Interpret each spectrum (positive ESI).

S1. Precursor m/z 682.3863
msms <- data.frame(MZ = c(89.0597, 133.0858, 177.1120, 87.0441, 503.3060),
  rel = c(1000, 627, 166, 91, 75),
  label = c("C4H9O2+", NA, "C8H17O4+", "C4H7O2+", "C22H47O12+ loss of C6H13NO5"))
Annotation: Likely formula C28H56O17 ([M+NH4]+, ion C28H60NO17+). Class: Organooxygen compounds. Confidence 0.94. RT = 2.7 min.
Chance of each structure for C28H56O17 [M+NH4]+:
- OCCOCCOCCOCCOCCOCCOCCOCCOCCOCCOCCOC1OC(CO)C(O)C(O)C1O (in silico) (0.16)
- none of these (0.84)

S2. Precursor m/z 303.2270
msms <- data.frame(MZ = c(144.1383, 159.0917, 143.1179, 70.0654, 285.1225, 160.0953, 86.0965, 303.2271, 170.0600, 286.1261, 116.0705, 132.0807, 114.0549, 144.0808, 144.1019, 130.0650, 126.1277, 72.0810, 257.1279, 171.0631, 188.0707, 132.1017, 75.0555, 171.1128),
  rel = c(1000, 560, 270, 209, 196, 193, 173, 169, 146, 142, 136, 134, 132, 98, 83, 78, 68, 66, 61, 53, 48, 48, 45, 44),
  label = c("C8H18NO+ loss of C7H13NO3", "C10H11N2+ loss of C5H20O4", "C7H15N2O+ loss of C8H16O3", "C4H8N+", NA, NA, "C5H12N+", "C15H31N2O4+ (precursor)", NA, NA, "C5H10NO2+ loss of C10H21NO2", "C9H10N+ loss of C6H21NO4", "C5H8NO2+ loss of C10H23NO2", "C10H10N+ loss of C5H21NO4", "C7H14NO2+ loss of C8H17NO2", "C9H8N+ loss of C6H23NO4", "C8H16N+ loss of C7H15NO4", "C4H10N+", NA, NA, NA, "C6H14NO2+ loss of C9H17NO2", "C2H7N2O+", "C8H15N2O2+ loss of C7H16O2"))
Annotation: Likely formula C15H30N2O4 ([M+H]+, ion C15H31N2O4+). Class: Carboxylic acids and derivatives. Confidence 0.94. RT = 2.6 min

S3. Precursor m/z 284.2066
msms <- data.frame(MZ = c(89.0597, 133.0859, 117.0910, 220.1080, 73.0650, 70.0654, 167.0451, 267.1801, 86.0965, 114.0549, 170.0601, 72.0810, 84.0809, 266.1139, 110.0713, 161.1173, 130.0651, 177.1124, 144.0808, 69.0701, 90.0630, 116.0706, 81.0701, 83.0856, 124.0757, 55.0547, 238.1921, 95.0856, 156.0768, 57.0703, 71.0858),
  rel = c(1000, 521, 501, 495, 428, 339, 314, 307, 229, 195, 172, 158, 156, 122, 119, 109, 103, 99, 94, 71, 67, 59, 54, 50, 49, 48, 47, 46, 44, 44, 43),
  label = c("C4H9O2+ loss of C8H21NO4", NA, "C6H13O2+ loss of C6H17NO4", NA, "C4H9O+", NA, NA, "C12H27O6+ loss of NH3", NA, NA, NA, NA, NA, NA, NA, NA, NA, NA, NA, "C5H9+", NA, NA, "C6H9+", "C6H11+", NA, "C4H7+", NA, "C7H11+ loss of C5H19NO6", NA, "C4H9+", "C5H11+"))
Annotation: Composition C12H30NO6+; not identified further. Class: Organooxygen compounds. Confidence 1.00. RT = 2.6 min

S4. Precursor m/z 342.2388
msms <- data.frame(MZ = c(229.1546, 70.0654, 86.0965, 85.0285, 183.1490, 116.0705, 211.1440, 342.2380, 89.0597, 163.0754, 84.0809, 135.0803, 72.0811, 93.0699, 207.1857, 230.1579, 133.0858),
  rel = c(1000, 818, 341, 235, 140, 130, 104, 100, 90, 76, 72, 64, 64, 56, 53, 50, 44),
  label = c("C11H21N2O3+ loss of C6H11NO", "C4H8N+", "C5H12N+", NA, "C10H19N2O+ loss of C7H13NO3", "C5H10NO2+", "C11H19N2O2+ loss of C6H13NO2", "C17H32N3O4+ (precursor)", NA, "C10H11O2+ loss of C7H21N3O2", "C5H10N+", NA, "C4H10N+", NA, NA, NA, NA))
Annotation: Formula C17H31N3O4, ion [M+H]+. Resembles diprotin A (CCC(C)C(N)C(=O)N1CCCC1C(=O)NC(C(=O)O)C(C)CC) but not peak for peak; possibly an isomer. Class: Organic acids and derivatives / Carboxylic acids and derivatives. RT = 2.7 min

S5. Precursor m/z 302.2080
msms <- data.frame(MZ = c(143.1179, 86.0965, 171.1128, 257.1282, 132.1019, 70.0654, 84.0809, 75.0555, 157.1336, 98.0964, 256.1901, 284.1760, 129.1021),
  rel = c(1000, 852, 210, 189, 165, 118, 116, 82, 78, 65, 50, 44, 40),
  label = c("C7H15N2O+ loss of C7H13NO3", "C5H12N+", "C8H15N2O2+ loss of C6H13NO2", NA, "C6H14NO2+ loss of C8H14N2O2", "C4H8N+", "C5H10N+", "C2H7N2O+", "C8H17N2O+ loss of C6H11NO3", "C6H12N+", NA, NA, "C6H13N2O+ loss of C8H15NO3"))
Annotation: Likely formula C14H27N3O4 ([M+H]+, ion C14H28N3O4+). Confidence 0.95. RT = 2.8 min.
Chance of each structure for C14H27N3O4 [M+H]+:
- Gly-Ile-Ile, CCC(C)C(NC(=O)C(NC(=O)CN)C(C)CC)C(=O)O (0.17)
- Gly-Leu-Ile, CCC(C)C(NC(=O)C(CC(C)C)NC(=O)CN)C(=O)O (0.05)
- Gly-Ile-Leu, CCC(C)C(NC(=O)CN)C(=O)NC(CC(C)C)C(=O)O (0.04)
- none of these (0.74)

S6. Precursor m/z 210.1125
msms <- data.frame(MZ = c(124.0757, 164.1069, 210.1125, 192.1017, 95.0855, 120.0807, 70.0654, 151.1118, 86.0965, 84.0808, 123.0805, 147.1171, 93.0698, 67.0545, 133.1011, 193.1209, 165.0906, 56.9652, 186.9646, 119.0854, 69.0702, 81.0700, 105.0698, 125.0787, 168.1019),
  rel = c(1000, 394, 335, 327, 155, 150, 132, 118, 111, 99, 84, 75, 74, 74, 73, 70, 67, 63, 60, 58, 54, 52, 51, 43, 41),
  label = c("C7H10NO+ loss of C4H6O2", "C10H14NO+ loss of CH2O2", "C11H16NO3+ (precursor)", "C11H14NO2+ loss of H2O", "C7H11+ loss of C4H5NO3", "C8H10N+ loss of C3H6O3", "C4H8N+ loss of C7H8O3", "C10H15O+ loss of CHNO2", "C5H12N+ loss of C6H4O3", "C5H10N+ loss of C6H6O3", "C8H11O+ loss of C3H5NO2", NA, "C7H9+ loss of C4H7NO3", "C5H7+ loss of C6H9NO3", NA, NA, "C10H13O2+ loss of CH3NO", NA, NA, "C9H11+ loss of C2H5NO3", "C5H9+ loss of C6H7NO3", "C6H9+ loss of C5H7NO3", "C8H9+ loss of C3H7NO3", NA, "C9H14NO2+ loss of C2H2O"))
Annotation: Likely formula C11H15NO3 ([M+H]+, ion C11H16NO3+). Confidence 0.81. RT = 2.7 min

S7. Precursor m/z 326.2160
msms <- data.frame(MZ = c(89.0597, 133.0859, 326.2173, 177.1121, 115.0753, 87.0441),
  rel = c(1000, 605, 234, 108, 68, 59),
  label = c("C4H9O2+", NA, "C14H32NO7+ (precursor)", "C8H17O4+ loss of C6H15NO3", "C6H11O2+", "C4H7O2+"))
Annotation: Likely formula C14H28O7 ([M+NH4]+, ion C14H32NO7+). Confidence 0.93. RT = 2.6 min.
Chance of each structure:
- 21-Crown-7, C1COCCOCCOCCOCCOCCOCCO1 as [M+NH4]+ (0.45)
- C=COCCOCCOCCOCCOCCOCCO as [M+NH4]+ (0.12)
- 2-methyl-1,3,6,9,12,15,18-heptaoxacycloicosane, CC1OCCOCCOCCOCCOCCOCCO1 as [M+NH4]+ (0.07)
- NCCOCCOCCOCCOCCOCCOCCO as [M+H]+ (0.03)
- none of these (0.33)

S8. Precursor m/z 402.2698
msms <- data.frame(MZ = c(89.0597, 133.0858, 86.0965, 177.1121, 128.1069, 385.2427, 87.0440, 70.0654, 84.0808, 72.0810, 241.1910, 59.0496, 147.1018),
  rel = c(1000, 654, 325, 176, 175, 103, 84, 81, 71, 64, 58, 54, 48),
  label = c("C4H9O2+", NA, NA, "C8H17O4+", NA, "C17H37O9+ loss of NH3", "C4H7O2+", NA, NA, NA, NA, "C3H7O+", "C7H15O3+"))
Annotation: Composition C17H40NO9+; not identified further. Class: Organooxygen compounds. Confidence 0.99. RT = 2.7 min

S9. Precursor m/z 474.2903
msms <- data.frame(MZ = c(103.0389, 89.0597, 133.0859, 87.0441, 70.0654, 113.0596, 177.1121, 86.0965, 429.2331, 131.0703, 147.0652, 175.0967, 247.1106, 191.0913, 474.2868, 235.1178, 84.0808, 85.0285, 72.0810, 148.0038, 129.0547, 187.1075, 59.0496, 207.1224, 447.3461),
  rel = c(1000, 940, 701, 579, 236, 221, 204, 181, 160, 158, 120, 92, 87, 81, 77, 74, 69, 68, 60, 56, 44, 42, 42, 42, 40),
  label = c("C4H7O3+", "C4H9O2+", NA, "C4H7O2+", NA, "C6H9O2+", "C8H17O4+", NA, "C18H37O11+ loss of C2H7N", "C6H11O3+", "C6H11O4+", "C8H15O4+", "C18H15O+", "C8H15O5+", "C20H44NO11+ (precursor)", "C10H19O6+", NA, "C4H5O2+", NA, NA, "C6H9O3+", NA, "C3H7O+", "C9H19O5+", NA))
Annotation: Composition C20H44NO11+; not identified further. Confidence 0.96. RT = 2.7 min

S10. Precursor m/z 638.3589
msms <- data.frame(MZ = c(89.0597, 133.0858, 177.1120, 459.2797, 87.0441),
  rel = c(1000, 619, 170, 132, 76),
  label = c("C4H9O2+", NA, "C8H17O4+", "C20H43O11+ loss of C6H13NO5", "C4H7O2+"))
Annotation: Likely formula C26H52O16 ([M+NH4]+, ion C26H56NO16+). Class: Organooxygen compounds. Confidence 0.97. RT = 2.6 min.
Chance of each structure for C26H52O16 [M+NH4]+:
- OCCOCCOCCOCCOCCOCCOCCOCCOCCOCCOC1OC(CO)C(O)C(O)C1O (in silico) (0.18)
- OCCOCCOCCOCCOCCOCCOCCOCCOCCOCCOCC1OC(O)C(O)C(O)C1O (0.04)
- none of these (0.78)

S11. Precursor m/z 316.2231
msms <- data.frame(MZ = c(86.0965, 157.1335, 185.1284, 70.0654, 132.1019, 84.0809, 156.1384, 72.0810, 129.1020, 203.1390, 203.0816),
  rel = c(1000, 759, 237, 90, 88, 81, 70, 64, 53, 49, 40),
  label = c("C5H12N+", "C8H17N2O+ loss of C7H13NO3", "C9H17N2O2+ loss of C6H13NO2", "C4H8N+", "C6H14NO2+ loss of C9H16N2O2", "C5H10N+", "C9H18NO+ loss of C6H12N2O3", "C4H10N+", "C6H13N2O+ loss of C9H17NO3", "C9H19N2O3+ loss of C6H11NO", NA))
Annotation: Likely formula C15H29N3O4 ([M+H]+, ion C15H30N3O4+). Confidence 0.97. RT = 2.7 min.
Chance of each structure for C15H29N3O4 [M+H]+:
- Ala-Ile-Ile, CCC(C)C(NC(=O)C(NC(=O)C(C)N)C(C)CC)C(=O)O (0.08)
- Ala-Ile-Leu, CCC(C)C(NC(=O)C(C)N)C(=O)NC(CC(C)C)C(=O)O (0.06)
- Ala-Leu-Ile, CCC(C)C(NC(=O)C(CC(C)C)NC(=O)C(C)N)C(=O)O (0.05)
- Ala-Leu-Leu, CC(C)CC(NC(=O)C(CC(C)C)NC(=O)C(C)N)C(=O)O (0.03)
- none of these (0.78)

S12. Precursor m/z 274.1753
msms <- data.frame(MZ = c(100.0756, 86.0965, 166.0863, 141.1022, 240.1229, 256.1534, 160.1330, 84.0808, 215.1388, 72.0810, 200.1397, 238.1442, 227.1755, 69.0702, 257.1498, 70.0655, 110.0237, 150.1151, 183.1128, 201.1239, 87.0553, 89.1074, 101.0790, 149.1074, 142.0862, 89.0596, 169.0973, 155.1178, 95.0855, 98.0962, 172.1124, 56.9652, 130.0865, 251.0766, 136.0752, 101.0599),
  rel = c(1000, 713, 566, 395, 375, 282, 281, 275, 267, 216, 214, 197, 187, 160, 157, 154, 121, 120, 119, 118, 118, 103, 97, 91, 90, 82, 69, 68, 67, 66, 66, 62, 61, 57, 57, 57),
  label = c("C5H10NO+ loss of C7H14N2O3", "C5H12N+ loss of C7H12N2O4", "C9H12NO2+ loss of C3H12N2O2", "C7H13N2O+ loss of C5H11NO3", NA, NA, "C8H18NO2+ loss of C4H6N2O2", "C5H10N+ loss of C7H14N2O4", "C10H19N2O3+ loss of C2H5NO", "C4H10N+", "C9H18N3O2+ loss of C3H6O2", NA, NA, "C5H9+", "C12H21N2O4+ loss of NH3", "C4H8N+", "C5H4NO2+ loss of C7H20N2O2", "C9H14N2+•", "C9H15N2O2+ loss of C3H9NO2", "C9H17N2O3+ loss of C3H7NO", "C3H7N2O+ loss of C9H17NO3", "C4H13N2+ loss of C8H11NO4", NA, "C9H13N2+ loss of C3H11NO4", "C7H12NO2+ loss of C5H12N2O2", "C4H9O2+ loss of C8H15N3O2", "C8H13N2O2+ loss of C4H11NO2", "C8H15N2O+ loss of C4H9NO3", "C7H11+ loss of C5H13N3O4", "C6H12N+ loss of C6H12N2O4", NA, NA, "C6H12NO2+ loss of C6H12N2O2", NA, "C8H10NO+ loss of C4H14N2O3", "C5H9O2+ loss of C7H15N3O2"))
Annotation: Likely formula C12H23N3O4 ([M+H]+, ion C12H24N3O4+). Class: Carboxylic acids and derivatives. Confidence 0.76. RT = 2.7 min.
Chance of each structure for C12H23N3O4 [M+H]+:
- CCOC(=O)C(NC(=O)C(N)CC(N)=O)C(C)CC (in silico) (0.11)
- none of these (0.89)

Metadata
Organism or sample type: Homo sapiens
Instrument: Q Exactive
Study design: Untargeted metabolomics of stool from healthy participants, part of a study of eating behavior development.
This injection: extract: ethanol-water (9:1); method: C18 RP-UHPLC, Q Exactive, positive mode; clinical group: healthy; material: stool
Dataset: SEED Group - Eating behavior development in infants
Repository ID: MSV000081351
